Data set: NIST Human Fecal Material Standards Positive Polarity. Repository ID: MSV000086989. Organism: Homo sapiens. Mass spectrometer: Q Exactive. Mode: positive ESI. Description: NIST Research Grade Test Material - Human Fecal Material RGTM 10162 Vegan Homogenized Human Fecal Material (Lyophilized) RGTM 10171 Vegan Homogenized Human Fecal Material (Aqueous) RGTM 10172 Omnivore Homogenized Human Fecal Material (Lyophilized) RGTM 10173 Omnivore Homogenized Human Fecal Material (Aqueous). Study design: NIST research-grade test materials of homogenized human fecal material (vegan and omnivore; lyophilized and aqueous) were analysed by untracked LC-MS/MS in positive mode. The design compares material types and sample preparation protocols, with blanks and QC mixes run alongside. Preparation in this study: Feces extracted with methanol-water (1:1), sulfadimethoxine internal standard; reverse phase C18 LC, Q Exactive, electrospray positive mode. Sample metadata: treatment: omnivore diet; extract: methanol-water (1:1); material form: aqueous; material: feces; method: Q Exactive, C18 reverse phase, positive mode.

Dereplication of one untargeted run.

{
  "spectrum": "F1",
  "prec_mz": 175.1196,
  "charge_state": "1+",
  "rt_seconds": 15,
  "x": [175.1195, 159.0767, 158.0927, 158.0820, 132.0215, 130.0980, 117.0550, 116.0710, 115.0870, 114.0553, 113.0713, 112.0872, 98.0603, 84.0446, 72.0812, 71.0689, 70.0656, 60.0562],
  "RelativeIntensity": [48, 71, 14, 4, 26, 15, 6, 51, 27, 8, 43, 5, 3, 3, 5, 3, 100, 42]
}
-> Arginine, NC(N)=NCCCC(N)C(=O)O; C6H14N4O2, [M+H]+. No standard was run. Class: Carboxylic acids and derivatives.
Assigned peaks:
- 175.1195 C6H15N4O2+ (precursor)
- 158.0927 C6H12N3O2+ (NH3 lost)
- 130.0980 C5H12N3O+ (CH3NO lost)
- 116.0710 C5H10NO2+ (piece *CCCC(N)C(=O)O)
- 115.0870 C5H11N2O+ (CH4N2O lost)
- 114.0553 C5H8NO2+ (CH7N3 lost)
- 113.0713 C5H9N2O+ (CH6N2O lost)
- 112.0872 C5H10N3+ (CH5NO2 lost)
- 72.0812 C4H10N+
- 70.0656 C4H8N+
Structure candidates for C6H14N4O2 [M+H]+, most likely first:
- Arginine, NC(N)=NCCCC(N)C(=O)O: 0.91
- none of these: 0.09

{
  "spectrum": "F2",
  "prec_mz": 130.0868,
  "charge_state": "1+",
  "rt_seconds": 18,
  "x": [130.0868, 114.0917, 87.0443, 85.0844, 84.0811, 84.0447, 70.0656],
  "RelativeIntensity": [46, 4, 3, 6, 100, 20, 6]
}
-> C6H12NO2+; most likely C6H11NO2 as [M+H]+. No structure assigned. Class: Carboxylic acids and derivatives.
Assigned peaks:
- 130.0868 C6H12NO2+ (precursor)
- 84.0811 C5H10N+ (CH2O2 lost)
- 84.0447 C4H6NO+ (C2H6O lost)
- 70.0656 C4H8N+ (C2H4O2 lost)
Structure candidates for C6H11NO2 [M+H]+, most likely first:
- Pipecolic acid, O=C(O)C1CCCCN1: 0.35
- none of these: 0.65

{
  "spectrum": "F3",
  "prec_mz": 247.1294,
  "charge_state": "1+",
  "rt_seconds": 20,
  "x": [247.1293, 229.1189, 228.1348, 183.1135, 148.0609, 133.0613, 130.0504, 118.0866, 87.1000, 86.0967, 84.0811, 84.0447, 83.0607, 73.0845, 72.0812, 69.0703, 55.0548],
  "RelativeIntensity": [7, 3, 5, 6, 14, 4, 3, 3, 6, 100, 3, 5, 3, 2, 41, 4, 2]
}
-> The ion is C10H19N2O5+. Class: Carboxylic acids and derivatives.
Assigned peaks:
- 247.1293 C10H19N2O5+ (precursor)
- 183.1135 C9H15N2O2+ (CH2O2 + H2O lost)
- 148.0609 C5H10NO4+ (C5H9NO lost)
- 133.0613 C4H9N2O3+
- 86.0967 C5H12N+
- 84.0447 C4H6NO+
- 72.0812 C4H10N+
- 69.0703 C5H9+

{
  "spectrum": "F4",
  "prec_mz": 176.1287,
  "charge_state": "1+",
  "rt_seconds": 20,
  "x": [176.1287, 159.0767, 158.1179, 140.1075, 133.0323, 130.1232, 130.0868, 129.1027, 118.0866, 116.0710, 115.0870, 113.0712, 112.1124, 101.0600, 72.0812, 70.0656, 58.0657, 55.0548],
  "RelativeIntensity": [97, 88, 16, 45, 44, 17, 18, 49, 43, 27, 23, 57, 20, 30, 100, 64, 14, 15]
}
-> C8H18NO3+; most likely C8H17NO3 as [M+H]+. No structure assigned.
Assigned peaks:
- 176.1287 C8H18NO3+ (precursor)
- 158.1179 C8H16NO2+ (H2O lost)
- 140.1075 C8H14NO+ (2 H2O lost)
- 130.1232 C7H16NO+ (CH2O2 lost)
- 130.0868 C6H12NO2+ (C2H6O lost)
- 118.0866 C5H12NO2+ (C3H6O lost)
- 116.0710 C5H10NO2+ (C3H8O lost)
- 112.1124 C7H14N+ (CH2O2 + H2O lost)
- 101.0600 C5H9O2+ (C3H9NO lost)
- 72.0812 C4H10N+
- 70.0656 C4H8N+
- 58.0657 C3H8N+
- 55.0548 C4H7+
Structure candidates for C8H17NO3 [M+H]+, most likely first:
- 5-(2-hydroxypropylamino)pentanoic acid, CC(O)CNCCCCC(=O)O: 0.24
- 5-(3-hydroxypropylamino)pentanoic acid, O=C(O)CCCCNCCCO: 0.04
- none of these: 0.72

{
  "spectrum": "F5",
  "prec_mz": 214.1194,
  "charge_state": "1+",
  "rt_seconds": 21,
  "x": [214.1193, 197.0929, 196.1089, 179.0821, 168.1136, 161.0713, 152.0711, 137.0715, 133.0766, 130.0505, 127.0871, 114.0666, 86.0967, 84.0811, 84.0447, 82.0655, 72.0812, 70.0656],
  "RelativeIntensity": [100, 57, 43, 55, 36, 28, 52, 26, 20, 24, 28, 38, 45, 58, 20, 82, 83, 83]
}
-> C9H16N3O3+; most likely C9H15N3O3 as [M+H]+. No structure assigned.
Assigned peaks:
- 214.1193 C9H16N3O3+ (precursor)
- 197.0929 C9H13N2O3+ (NH3 lost)
- 196.1089 C9H14N3O2+ (H2O lost)
- 179.0821 C9H11N2O2+ (H2O + NH3 lost)
- 168.1136 C8H14N3O+ (CH2O2 lost)
- 161.0713 C9H9N2O+ (2 H2O + NH3 lost)
- 152.0711 C8H10NO2+ (CH6N2O lost)
- 137.0715 C7H9N2O+ (C2H7NO2 lost)
- 133.0766 C8H9N2+ (CH7NO3 lost)
- 130.0505 C5H8NO3+ (C4H8N2 lost)
- 127.0871 C6H11N2O+ (C3H5NO2 lost)
- 114.0666 C4H8N3O+
- 86.0967 C5H12N+
- 84.0811 C5H10N+
- 84.0447 C4H6NO+
- 82.0655 C5H8N+
- 72.0812 C4H10N+
- 70.0656 C4H8N+
Structure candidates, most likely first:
- 3-amino-4-[(2S)-2-formylpyrrolidin-1-yl]-4-oxobutanamide, NC(=O)CC(N)C(=O)N1CCCC1C=O as [M+H]+: 0.10
- CC(C)C(NC(=O)C=CC(=N)N)C(=O)O as [M+H]+ (in silico): 0.10
- Asn-Val, CC(C)C(NC(=O)C(N)CC(N)=O)C(=O)O as [M+H-H2O]+: 0.06
- none of these: 0.74

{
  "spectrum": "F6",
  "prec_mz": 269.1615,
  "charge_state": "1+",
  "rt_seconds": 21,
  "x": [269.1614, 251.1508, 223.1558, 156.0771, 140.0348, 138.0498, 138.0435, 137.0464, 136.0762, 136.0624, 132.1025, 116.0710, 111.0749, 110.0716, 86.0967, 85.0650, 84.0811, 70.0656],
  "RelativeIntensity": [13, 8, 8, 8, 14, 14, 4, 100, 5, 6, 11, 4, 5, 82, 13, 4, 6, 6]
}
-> C12H21N4O3+; most likely C12H20N4O3 as [M+H]+. No structure assigned. Class: Carboxylic acids and derivatives.
Assigned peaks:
- 269.1614 C12H21N4O3+ (precursor)
- 251.1508 C12H19N4O2+ (H2O lost)
- 223.1558 C11H19N4O+ (CH2O2 lost)
- 156.0771 C6H10N3O2+
- 140.0348 C6H6NO3+
- 137.0464 C5H5N4O+
- 136.0762 C8H10NO+
- 132.1025 C6H14NO2+
- 110.0716 C5H8N3+
- 86.0967 C5H12N+
- 84.0811 C5H10N+
- 70.0656 C4H8N+
Structure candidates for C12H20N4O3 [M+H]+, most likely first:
- Histidinyl-Isoleucine, CCC(C)C(NC(=O)C(N)Cc1c[nH]cn1)C(=O)O: 0.12
- Histidinyl-Leucine, CC(C)CC(NC(=O)C(N)Cc1c[nH]cn1)C(=O)O: 0.10
- none of these: 0.78

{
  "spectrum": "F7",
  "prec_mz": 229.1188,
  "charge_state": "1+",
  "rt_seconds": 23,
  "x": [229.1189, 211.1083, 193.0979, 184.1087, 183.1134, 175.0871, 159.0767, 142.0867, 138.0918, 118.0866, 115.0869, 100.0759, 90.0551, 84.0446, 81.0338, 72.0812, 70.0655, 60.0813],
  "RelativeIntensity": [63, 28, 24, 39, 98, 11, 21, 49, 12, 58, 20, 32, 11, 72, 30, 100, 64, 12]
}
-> C10H17N2O4+; most likely C10H16N2O4 as [M+H]+. No structure assigned. Class: Carboxylic acids and derivatives.
Assigned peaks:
- 229.1189 C10H17N2O4+ (precursor)
- 211.1083 C10H15N2O3+ (H2O lost)
- 193.0979 C10H13N2O2+ (2 H2O lost)
- 183.1134 C9H15N2O2+ (CH2O2 lost)
- 175.0871 C10H11N2O+ (3 H2O lost)
- 159.0767 C6H11N2O3+ (C4H6O lost)
- 142.0867 C7H12NO2+ (C3H5NO2 lost)
- 138.0918 C8H12NO+ (C2H5NO3 lost)
- 118.0866 C5H12NO2+
- 115.0869 C5H11N2O+
- 100.0759 C5H10NO+
- 90.0551 C3H8NO2+
- 84.0446 C4H6NO+
- 81.0338 C5H5O+
- 72.0812 C4H10N+
- 70.0655 C4H8N+
- 60.0813 C3H10N+
Structure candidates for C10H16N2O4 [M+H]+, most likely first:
- Pyroglutamylvaline, CC(C)C(NC(=O)C1CCC(=O)N1)C(=O)O: 0.19
- 3-(3,6-dioxo-5-propan-2-ylpiperazin-2-yl)propanoic acid, CC(C)C1NC(=O)C(CCC(=O)O)NC1=O: 0.03
- none of these: 0.78

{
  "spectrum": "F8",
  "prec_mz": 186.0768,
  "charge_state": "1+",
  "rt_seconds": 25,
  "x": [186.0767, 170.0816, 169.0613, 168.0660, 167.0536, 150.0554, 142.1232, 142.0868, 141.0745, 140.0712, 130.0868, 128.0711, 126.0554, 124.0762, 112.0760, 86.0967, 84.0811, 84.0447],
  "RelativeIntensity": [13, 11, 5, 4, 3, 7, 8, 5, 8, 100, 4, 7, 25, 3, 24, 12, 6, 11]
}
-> The ion is C8H12NO4+.
Assigned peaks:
- 186.0767 C8H12NO4+ (precursor)
- 168.0660 C8H10NO3+ (H2O lost)
- 150.0554 C8H8NO2+ (2 H2O lost)
- 142.0868 C7H12NO2+ (CO2 lost)
- 140.0712 C7H10NO2+ (CH2O2 lost)
- 128.0711 C6H10NO2+ (C2H2O2 lost)
- 126.0554 C6H8NO2+ (C2H4O2 lost)
- 112.0760 C6H10NO+ (C2H2O3 lost)
- 86.0967 C5H12N+ (C3O4 lost)
- 84.0811 C5H10N+
- 84.0447 C4H6NO+
Structure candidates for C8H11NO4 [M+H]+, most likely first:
- 1-(2-oxopropanoyl)pyrrolidine-2-carboxylic acid, CC(=O)C(=O)N1CCCC1C(=O)O: 0.23
- none of these: 0.77

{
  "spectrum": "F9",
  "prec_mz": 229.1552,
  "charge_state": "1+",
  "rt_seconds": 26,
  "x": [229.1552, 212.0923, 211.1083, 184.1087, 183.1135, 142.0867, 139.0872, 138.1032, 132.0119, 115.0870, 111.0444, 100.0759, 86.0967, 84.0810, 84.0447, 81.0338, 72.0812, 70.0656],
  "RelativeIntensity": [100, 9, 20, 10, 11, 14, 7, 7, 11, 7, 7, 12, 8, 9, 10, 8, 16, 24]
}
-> The ion is C11H21N2O3+.
Assigned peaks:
- 229.1552 C11H21N2O3+ (precursor)
- 183.1135 C9H15N2O2+ (C2H6O lost)
- 142.0867 C7H12NO2+ (C4H9NO lost)
- 139.0872 C7H11N2O+ (C4H10O2 lost)
- 115.0870 C5H11N2O+
- 111.0444 C6H7O2+
- 100.0759 C5H10NO+
- 86.0967 C5H12N+
- 84.0810 C5H10N+
- 84.0447 C4H6NO+
- 81.0338 C5H5O+
- 72.0812 C4H10N+
- 70.0656 C4H8N+

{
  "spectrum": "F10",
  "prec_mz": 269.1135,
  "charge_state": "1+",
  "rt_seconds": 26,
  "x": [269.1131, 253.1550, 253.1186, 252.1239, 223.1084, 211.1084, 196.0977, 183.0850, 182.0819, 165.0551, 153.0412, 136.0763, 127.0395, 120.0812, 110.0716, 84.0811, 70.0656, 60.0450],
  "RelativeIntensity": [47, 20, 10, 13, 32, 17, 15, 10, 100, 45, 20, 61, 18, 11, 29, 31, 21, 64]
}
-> The ion is C12H17N2O5+. Class: Carboxylic acids and derivatives.
Assigned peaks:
- 269.1131 C12H17N2O5+ (precursor)
- 223.1084 C11H15N2O3+ (CH2O2 lost)
- 211.1084 C10H15N2O3+ (C2H2O2 lost)
- 196.0977 C10H14NO3+ (C2H3NO2 lost)
- 182.0819 C9H12NO3+ (C3H5NO2 lost)
- 165.0551 C9H9O3+
- 136.0763 C8H10NO+
- 127.0395 C6H7O3+
- 120.0812 C8H10N+
- 84.0811 C5H10N+
- 70.0656 C4H8N+
- 60.0450 C2H6NO+

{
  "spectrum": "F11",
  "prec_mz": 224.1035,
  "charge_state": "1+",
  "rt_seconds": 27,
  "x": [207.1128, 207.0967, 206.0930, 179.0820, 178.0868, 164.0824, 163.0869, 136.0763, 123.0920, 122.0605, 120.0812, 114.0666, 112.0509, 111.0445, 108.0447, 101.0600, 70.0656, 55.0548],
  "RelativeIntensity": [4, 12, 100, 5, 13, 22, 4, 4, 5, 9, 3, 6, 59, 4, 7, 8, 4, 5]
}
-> C10H14N3O3+; most likely C10H13N3O3 as [M+H]+. No structure assigned.
Assigned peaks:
- 206.0930 C10H12N3O2+ (H2O lost)
- 179.0820 C9H11N2O2+ (CH3NO lost)
- 164.0824 C8H10N3O+ (C2H4O2 lost)
- 123.0920 C7H11N2+
- 122.0605 C7H8NO+
- 114.0666 C4H8N3O+
- 112.0509 C4H6N3O+
- 111.0445 C6H7O2+
- 108.0447 C6H6NO+
- 101.0600 C5H9O2+
- 55.0548 C4H7+

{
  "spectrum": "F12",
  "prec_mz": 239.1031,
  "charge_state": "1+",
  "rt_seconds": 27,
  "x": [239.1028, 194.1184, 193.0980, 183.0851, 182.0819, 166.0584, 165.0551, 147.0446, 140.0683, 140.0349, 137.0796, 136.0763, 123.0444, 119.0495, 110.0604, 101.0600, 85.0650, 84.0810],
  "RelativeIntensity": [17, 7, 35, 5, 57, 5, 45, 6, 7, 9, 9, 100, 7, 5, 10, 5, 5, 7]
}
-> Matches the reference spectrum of Gly-Tyr. Formula C11H14N2O4, ion [M+H]+, structure NCC(=O)NC(Cc1ccc(O)cc1)C(=O)O. Class: Carboxylic acids and derivatives.
Assigned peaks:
- 239.1028 C11H15N2O4+ (precursor)
- 193.0980 C10H13N2O2+ (CH2O2 lost)
- 182.0819 C9H12NO3+ (piece *NC(Cc1ccc(O)cc1)C(=O)O)
- 165.0551 C9H9O3+ (piece *C(Cc1ccc(O)cc1)C(=O)O)
- 147.0446 C9H7O2+ (C2H8N2O2 lost)
- 140.0349 C6H6NO3+ (C5H9NO lost)
- 136.0763 C8H10NO+ tyrosine immonium
- 123.0444 C7H7O2+
- 119.0495 C8H7O+
- 84.0810 C5H10N+

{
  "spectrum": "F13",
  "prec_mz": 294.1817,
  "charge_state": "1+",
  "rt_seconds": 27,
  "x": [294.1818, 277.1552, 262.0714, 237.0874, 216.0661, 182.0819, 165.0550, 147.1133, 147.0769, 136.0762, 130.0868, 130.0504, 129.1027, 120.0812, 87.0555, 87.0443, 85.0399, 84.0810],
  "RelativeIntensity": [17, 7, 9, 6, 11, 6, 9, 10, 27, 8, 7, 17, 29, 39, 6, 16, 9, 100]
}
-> The ion is C15H24N3O3+. Class: Carboxylic acids and derivatives.
Assigned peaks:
- 294.1818 C15H24N3O3+ (precursor)
- 277.1552 C15H21N2O3+ (NH3 lost)
- 182.0819 C9H12NO3+
- 165.0550 C9H9O3+
- 147.1133 C6H15N2O2+
- 147.0769 C5H11N2O3+
- 136.0762 C8H10NO+
- 130.0868 C6H12NO2+
- 130.0504 C5H8NO3+
- 129.1027 C6H13N2O+
- 120.0812 C8H10N+
- 87.0555 C3H7N2O+
- 87.0443 C4H7O2+
- 85.0399 C3H5N2O+
- 84.0810 C5H10N+

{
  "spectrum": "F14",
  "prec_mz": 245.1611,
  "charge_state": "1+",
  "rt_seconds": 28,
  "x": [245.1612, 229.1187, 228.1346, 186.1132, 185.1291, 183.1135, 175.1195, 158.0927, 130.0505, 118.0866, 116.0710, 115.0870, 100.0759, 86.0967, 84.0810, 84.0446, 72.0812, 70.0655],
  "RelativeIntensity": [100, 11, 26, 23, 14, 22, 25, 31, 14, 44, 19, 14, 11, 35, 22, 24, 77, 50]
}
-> C10H21N4O3+; most likely C10H20N4O3 as [M+H]+. No structure assigned. Class: Carboxylic acids and derivatives.
Assigned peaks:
- 245.1612 C10H21N4O3+ (precursor)
- 228.1346 C10H18N3O3+ (NH3 lost)
- 186.1132 C9H16NO3+ (CH5N3 lost)
- 185.1291 C9H17N2O2+ (CH4N2O lost)
- 183.1135 C9H15N2O2+ (CH6N2O lost)
- 175.1195 C6H15N4O2+ (C4H6O lost)
- 158.0927 C6H12N3O2+ (C4H9NO lost)
- 130.0505 C5H8NO3+
- 118.0866 C5H12NO2+
- 116.0710 C5H10NO2+
- 115.0870 C5H11N2O+
- 100.0759 C5H10NO+
- 86.0967 C5H12N+
- 84.0810 C5H10N+
- 84.0446 C4H6NO+
- 72.0812 C4H10N+
- 70.0655 C4H8N+
Structure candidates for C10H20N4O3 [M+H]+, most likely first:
- C4:0 N-Acyl Arginine, CCCC(=O)NC(CCCNC(=N)N)C(=O)O (in silico): 0.07
- CC(C)C(=O)NC(CCCNC(=N)N)C(=O)O (in silico): 0.04
- none of these: 0.89

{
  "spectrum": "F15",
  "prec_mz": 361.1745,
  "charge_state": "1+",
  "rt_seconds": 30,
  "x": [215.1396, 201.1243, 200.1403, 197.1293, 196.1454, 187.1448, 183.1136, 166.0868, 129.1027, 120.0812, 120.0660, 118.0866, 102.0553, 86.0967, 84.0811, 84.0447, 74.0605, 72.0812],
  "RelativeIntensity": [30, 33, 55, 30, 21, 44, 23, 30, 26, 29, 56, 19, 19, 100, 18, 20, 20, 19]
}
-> C14H25N4O7+; most likely C14H24N4O7 as [M+H]+. No structure assigned.
Assigned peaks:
- 215.1396 C10H19N2O3+
- 201.1243 C9H17N2O3+
- 200.1403 C9H18N3O2+
- 197.1293 C10H17N2O2+
- 196.1454 C10H18N3O+
- 187.1448 C9H19N2O2+
- 183.1136 C9H15N2O2+
- 166.0868 C9H12NO2+
- 129.1027 C6H13N2O+
- 120.0812 C8H10N+
- 120.0660 C4H10NO3+
- 118.0866 C5H12NO2+
- 102.0553 C4H8NO2+
- 86.0967 C5H12N+
- 84.0811 C5H10N+
- 84.0447 C4H6NO+
- 74.0605 C3H8NO+
- 72.0812 C4H10N+

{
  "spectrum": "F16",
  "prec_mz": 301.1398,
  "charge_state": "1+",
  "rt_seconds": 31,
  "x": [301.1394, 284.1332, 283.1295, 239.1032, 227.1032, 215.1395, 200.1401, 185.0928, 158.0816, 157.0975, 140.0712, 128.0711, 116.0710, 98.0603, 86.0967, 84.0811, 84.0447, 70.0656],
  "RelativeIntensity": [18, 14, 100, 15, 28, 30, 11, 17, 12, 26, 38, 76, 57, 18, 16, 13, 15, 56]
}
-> C13H21N2O6+; most likely C13H20N2O6 as [M+H]+. No structure assigned.
Assigned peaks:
- 301.1394 C13H21N2O6+ (precursor)
- 283.1295 C13H19N2O5+ (H2O lost)
- 239.1032 C11H15N2O4+ (C2H6O2 lost)
- 227.1032 C10H15N2O4+ (C3H6O2 lost)
- 215.1395 C10H19N2O3+ (C3H2O3 lost)
- 185.0928 C8H13N2O3+
- 158.0816 C7H12NO3+
- 157.0975 C7H13N2O2+
- 140.0712 C7H10NO2+
- 128.0711 C6H10NO2+
- 116.0710 C5H10NO2+
- 98.0603 C5H8NO+
- 86.0967 C5H12N+
- 84.0811 C5H10N+
- 84.0447 C4H6NO+
- 70.0656 C4H8N+

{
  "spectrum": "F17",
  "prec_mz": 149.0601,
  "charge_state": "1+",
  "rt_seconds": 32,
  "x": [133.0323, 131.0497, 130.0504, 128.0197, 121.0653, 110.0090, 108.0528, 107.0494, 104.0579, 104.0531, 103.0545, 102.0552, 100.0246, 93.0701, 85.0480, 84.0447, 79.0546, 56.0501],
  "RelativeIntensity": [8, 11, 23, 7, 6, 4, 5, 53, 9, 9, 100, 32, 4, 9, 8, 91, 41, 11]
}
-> C9H9O2+; most likely C9H8O2 as [M+H]+. No structure assigned.
Assigned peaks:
- 131.0497 C9H7O+ (H2O lost)
- 121.0653 C8H9O+ (CO lost)
- 107.0494 C7H7O+ (C2H2O lost)
- 103.0545 C8H7+ (CH2O2 lost)
- 93.0701 C7H9+ (C2O2 lost)
- 79.0546 C6H7+ (C3H2O2 lost)

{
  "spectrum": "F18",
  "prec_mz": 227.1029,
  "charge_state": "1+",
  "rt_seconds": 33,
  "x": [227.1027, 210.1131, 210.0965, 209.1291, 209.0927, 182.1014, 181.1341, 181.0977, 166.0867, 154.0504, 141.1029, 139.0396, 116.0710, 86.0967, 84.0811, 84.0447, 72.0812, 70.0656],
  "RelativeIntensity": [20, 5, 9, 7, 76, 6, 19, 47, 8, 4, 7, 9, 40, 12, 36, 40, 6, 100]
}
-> C10H14N2O4, [M+H]+: PyroGlu-Pro or an isomer (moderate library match). O=C1CCC(C(=O)N2CCCC2C(=O)O)N1. Compound class: Organic acids and derivatives / Carboxylic acids and derivatives. Co-elutes with F16, which gives this ion as a fragment: possibly formed in the source.
Assigned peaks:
- 227.1027 C10H15N2O4+ (precursor)
- 209.0927 C10H13N2O3+ (H2O lost)
- 181.0977 C9H13N2O2+ (CH2O2 lost)
- 141.1029 C7H13N2O+ (C3H2O3 lost)
- 116.0710 C5H10NO2+
- 86.0967 C5H12N+
- 84.0811 C5H10N+
- 84.0447 C4H6NO+
- 72.0812 C4H10N+
- 70.0656 C4H8N+

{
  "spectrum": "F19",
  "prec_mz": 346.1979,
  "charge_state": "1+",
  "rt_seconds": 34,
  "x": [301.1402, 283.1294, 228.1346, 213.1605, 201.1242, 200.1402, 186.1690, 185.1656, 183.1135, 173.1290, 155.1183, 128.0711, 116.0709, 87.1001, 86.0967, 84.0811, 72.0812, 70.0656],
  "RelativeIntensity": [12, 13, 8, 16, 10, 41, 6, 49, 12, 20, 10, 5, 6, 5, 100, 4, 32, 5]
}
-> C15H28N3O6+; most likely C15H27N3O6 as [M+H]+. No structure assigned.
Assigned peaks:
- 301.1402 C13H21N2O6+ (C2H7N lost)
- 283.1294 C13H19N2O5+ (C2H9NO lost)
- 228.1346 C10H18N3O3+
- 213.1605 C11H21N2O2+
- 201.1242 C9H17N2O3+
- 200.1402 C9H18N3O2+
- 185.1656 C10H21N2O+
- 183.1135 C9H15N2O2+
- 173.1290 C8H17N2O2+
- 155.1183 C8H15N2O+
- 128.0711 C6H10NO2+
- 116.0709 C5H10NO2+
- 86.0967 C5H12N+
- 84.0811 C5H10N+
- 72.0812 C4H10N+
- 70.0656 C4H8N+

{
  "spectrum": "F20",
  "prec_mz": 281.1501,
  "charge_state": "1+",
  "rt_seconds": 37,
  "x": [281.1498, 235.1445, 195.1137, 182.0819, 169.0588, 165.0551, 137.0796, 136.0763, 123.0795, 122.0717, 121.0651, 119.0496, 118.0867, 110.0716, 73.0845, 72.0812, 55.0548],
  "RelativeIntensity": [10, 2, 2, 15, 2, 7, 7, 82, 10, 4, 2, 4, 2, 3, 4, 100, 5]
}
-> Level 3: C14H20N2O4 | [M+H]+ | Val-Tyr or isomer | CC(C)C(N)C(=O)NC(Cc1ccc(O)cc1)C(=O)O Alternative with the same formula: Tyrosyl-Valine (CC(C)C(NC(=O)C(N)Cc1ccc(O)cc1)C(=O)O). (Organic acids and derivatives > Carboxylic acids and derivatives).
Assigned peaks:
- 281.1498 C14H21N2O4+ (precursor)
- 235.1445 C13H19N2O2+ (CH2O2 lost)
- 182.0819 C9H12NO3+ (C5H9NO lost)
- 165.0551 C9H9O3+
- 136.0763 C8H10NO+
- 119.0496 C8H7O+
- 72.0812 C4H10N+
- 55.0548 C4H7+

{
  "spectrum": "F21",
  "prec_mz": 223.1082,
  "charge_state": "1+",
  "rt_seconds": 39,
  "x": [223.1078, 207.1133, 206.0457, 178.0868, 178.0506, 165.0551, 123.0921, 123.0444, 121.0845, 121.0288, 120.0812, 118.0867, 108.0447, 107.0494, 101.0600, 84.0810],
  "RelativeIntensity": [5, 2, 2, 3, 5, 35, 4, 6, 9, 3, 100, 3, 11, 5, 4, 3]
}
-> C11H15N2O3+; most likely C11H14N2O3 as [M+H]+. No structure assigned. Class: Carboxylic acids and derivatives.
Assigned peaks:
- 223.1078 C11H15N2O3+ (precursor)
- 178.0506 C9H8NO3+ (C2H7N lost)
- 165.0551 C9H9O3+ (C2H6N2 lost)
- 123.0444 C7H7O2+
- 120.0812 C8H10N+
- 108.0447 C6H6NO+
- 107.0494 C7H7O+
- 101.0600 C5H9O2+

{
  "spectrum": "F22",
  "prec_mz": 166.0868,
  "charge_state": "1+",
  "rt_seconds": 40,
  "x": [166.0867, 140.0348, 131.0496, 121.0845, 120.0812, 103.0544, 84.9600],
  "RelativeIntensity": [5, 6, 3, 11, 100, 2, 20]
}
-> Tentative: Phenylalanine (C9H11NO2, [M+H]+), NC(Cc1ccccc1)C(=O)O, or a close isomer. Compound class: Carboxylic acids and derivatives.
Assigned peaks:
- 166.0867 C9H12NO2+ (precursor)
- 131.0496 C9H7O+ (H2O + NH3 lost)
- 120.0812 C8H10N+ (CH2O2 lost)
- 103.0544 C8H7+ (CH5NO2 lost)

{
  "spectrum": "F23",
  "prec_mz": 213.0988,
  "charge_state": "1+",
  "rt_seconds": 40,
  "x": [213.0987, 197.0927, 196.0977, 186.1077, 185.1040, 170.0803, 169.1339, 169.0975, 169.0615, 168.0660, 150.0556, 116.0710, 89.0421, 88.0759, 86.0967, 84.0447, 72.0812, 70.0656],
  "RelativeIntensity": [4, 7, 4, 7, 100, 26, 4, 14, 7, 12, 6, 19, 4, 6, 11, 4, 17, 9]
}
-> C8H13N4O3+; most likely C8H12N4O3 as [M+H]+. No structure assigned.
Assigned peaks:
- 213.0987 C8H13N4O3+ (precursor)
- 185.1040 C7H13N4O2+ (CO lost)
- 170.0803 C6H10N4O2+•
- 169.0615 C7H9N2O3+ (CH4N2 lost)
- 116.0710 C5H10NO2+ (C3H3N3O lost)
- 88.0759 C4H10NO+
- 86.0967 C5H12N+
- 72.0812 C4H10N+
- 70.0656 C4H8N+
Structure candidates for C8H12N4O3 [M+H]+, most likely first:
- CN(C=O)c1c(N)n(C)c(=O)n(C)c1=O: 0.48
- none of these: 0.52

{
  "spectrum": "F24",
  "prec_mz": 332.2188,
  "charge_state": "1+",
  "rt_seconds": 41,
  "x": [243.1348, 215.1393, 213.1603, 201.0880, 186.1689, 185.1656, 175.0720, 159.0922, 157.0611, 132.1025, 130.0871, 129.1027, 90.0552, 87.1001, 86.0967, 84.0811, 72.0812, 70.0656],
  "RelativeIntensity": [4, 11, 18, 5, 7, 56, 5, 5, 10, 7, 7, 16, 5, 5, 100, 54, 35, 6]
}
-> C15H30N3O5+; most likely C15H29N3O5 as [M+H]+. No structure assigned.
Assigned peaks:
- 243.1348 C11H19N2O4+ (C4H11NO lost)
- 215.1393 C10H19N2O3+
- 213.1603 C11H21N2O2+
- 201.0880 C8H13N2O4+
- 185.1656 C10H21N2O+
- 175.0720 C6H11N2O4+
- 159.0922 C10H11N2+
- 157.0611 C6H9N2O3+
- 132.1025 C6H14NO2+
- 130.0871 C6H12NO2+
- 129.1027 C6H13N2O+
- 90.0552 C3H8NO2+
- 86.0967 C5H12N+
- 84.0811 C5H10N+
- 72.0812 C4H10N+
- 70.0656 C4H8N+
Structure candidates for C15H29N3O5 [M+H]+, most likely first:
- Leu-Val-Thr, CC(C)CC(N)C(=O)NC(C(=O)NC(C(=O)O)C(C)O)C(C)C: 0.09
- Ile-Val-Thr, CCC(C)C(N)C(=O)NC(C(=O)NC(C(=O)O)C(C)O)C(C)C: 0.03
- none of these: 0.88

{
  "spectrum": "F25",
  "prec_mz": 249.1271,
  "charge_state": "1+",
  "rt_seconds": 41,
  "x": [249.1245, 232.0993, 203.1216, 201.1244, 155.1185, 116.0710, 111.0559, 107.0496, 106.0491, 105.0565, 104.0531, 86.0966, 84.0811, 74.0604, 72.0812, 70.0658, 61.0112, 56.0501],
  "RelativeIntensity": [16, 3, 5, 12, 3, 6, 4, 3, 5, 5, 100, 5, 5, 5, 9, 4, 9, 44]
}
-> C10H20N2O3S, [M+H]+: met-val or an isomer (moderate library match). CSCCC(N)C(=O)NC(C(=O)O)C(C)C. Compound class: Organic acids and derivatives / Carboxylic acids and derivatives.
Assigned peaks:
- 203.1216 C9H19N2OS+ (CH2O2 lost)
- 201.1244 C9H17N2O3+ (CH4S lost)
- 155.1185 C8H15N2O+ (C2H6O2S lost)
- 116.0710 C5H10NO2+
- 104.0531 C4H10NS+
- 86.0966 C5H12N+
- 84.0811 C5H10N+
- 74.0604 C3H8NO+
- 72.0812 C4H10N+
- 70.0658 C4H8N+
- 61.0112 C2H5S+
- 56.0501 C3H6N+

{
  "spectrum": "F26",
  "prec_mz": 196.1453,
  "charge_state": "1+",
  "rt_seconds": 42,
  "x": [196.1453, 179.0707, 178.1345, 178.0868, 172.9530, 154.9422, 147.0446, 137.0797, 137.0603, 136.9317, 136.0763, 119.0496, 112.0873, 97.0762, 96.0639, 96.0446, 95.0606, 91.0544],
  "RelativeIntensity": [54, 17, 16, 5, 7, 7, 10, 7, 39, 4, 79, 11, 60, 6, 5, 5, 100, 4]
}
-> C10H18N3O+; most likely C10H17N3O as [M+H]+. No structure assigned. Class: Fatty Acyls.
Assigned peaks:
- 196.1453 C10H18N3O+ (precursor)
- 178.1345 C10H16N3+ (H2O lost)
- 136.0763 C8H10NO+ (C2H8N2 lost)
- 112.0873 C5H10N3+ (C5H8O lost)
- 97.0762 C5H9N2+ (C5H9NO lost)
- 96.0446 C5H6NO+
- 95.0606 C5H7N2+
- 91.0544 C7H7+

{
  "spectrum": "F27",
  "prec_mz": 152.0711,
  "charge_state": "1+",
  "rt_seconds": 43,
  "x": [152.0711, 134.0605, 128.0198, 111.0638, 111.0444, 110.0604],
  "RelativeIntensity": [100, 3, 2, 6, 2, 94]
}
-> Neutral formula C8H9NO2 ([M+H]+); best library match Acetaminophen, SMILES CC(=O)Nc1ccc(O)cc1. The spectrum does not separate it from 2-Acetamidophenol (CC(=O)Nc1ccccc1O). Class: Phenols.
Assigned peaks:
- 152.0711 C8H10NO2+ (precursor)
- 134.0605 C8H8NO+ (H2O lost)
- 111.0444 C6H7O2+ (C2H3N lost)
- 110.0604 C6H8NO+ (C2H2O lost)

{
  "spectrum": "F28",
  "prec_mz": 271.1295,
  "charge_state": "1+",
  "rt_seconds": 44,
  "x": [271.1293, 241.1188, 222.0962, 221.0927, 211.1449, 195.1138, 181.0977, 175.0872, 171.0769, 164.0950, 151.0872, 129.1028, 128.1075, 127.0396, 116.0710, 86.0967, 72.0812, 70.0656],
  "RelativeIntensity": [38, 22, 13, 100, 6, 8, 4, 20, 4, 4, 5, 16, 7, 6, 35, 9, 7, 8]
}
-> C12H19N2O5+; most likely C12H18N2O5 as [M+H]+. No structure assigned.
Assigned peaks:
- 271.1293 C12H19N2O5+ (precursor)
- 241.1188 C11H17N2O4+ (CH2O lost)
- 221.0927 C11H13N2O3+ (CH6O2 lost)
- 195.1138 C10H15N2O2+ (C2H4O3 lost)
- 181.0977 C9H13N2O2+ (C3H6O3 lost)
- 175.0872 C10H11N2O+ (C2H8O4 lost)
- 171.0769 C7H11N2O3+
- 151.0872 C8H11N2O+
- 129.1028 C6H13N2O+
- 128.1075 C7H14NO+
- 127.0396 C6H7O3+
- 116.0710 C5H10NO2+
- 86.0967 C5H12N+
- 72.0812 C4H10N+
- 70.0656 C4H8N+

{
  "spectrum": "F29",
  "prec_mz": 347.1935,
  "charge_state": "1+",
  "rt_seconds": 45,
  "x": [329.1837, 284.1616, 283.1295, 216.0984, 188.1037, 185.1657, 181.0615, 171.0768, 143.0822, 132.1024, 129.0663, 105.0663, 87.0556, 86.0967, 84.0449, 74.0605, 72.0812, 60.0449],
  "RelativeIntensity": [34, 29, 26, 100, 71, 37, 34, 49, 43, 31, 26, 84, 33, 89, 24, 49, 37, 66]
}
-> C14H27N4O6+; most likely C14H26N4O6 as [M+H]+. No structure assigned.
Assigned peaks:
- 329.1837 C14H25N4O5+ (H2O lost)
- 284.1616 C13H22N3O4+ (CH5NO2 lost)
- 283.1295 C13H19N2O5+ (CH8N2O lost)
- 216.0984 C8H14N3O4+
- 188.1037 C7H14N3O3+
- 185.1657 C10H21N2O+
- 181.0615 C8H9N2O3+
- 171.0768 C7H11N2O3+
- 143.0822 C6H11N2O2+
- 132.1024 C6H14NO2+
- 129.0663 C5H9N2O2+
- 105.0663 C3H9N2O2+
- 87.0556 C3H7N2O+
- 86.0967 C5H12N+
- 84.0449 C4H6NO+
- 74.0605 C3H8NO+
- 72.0812 C4H10N+
- 60.0449 C2H6NO+
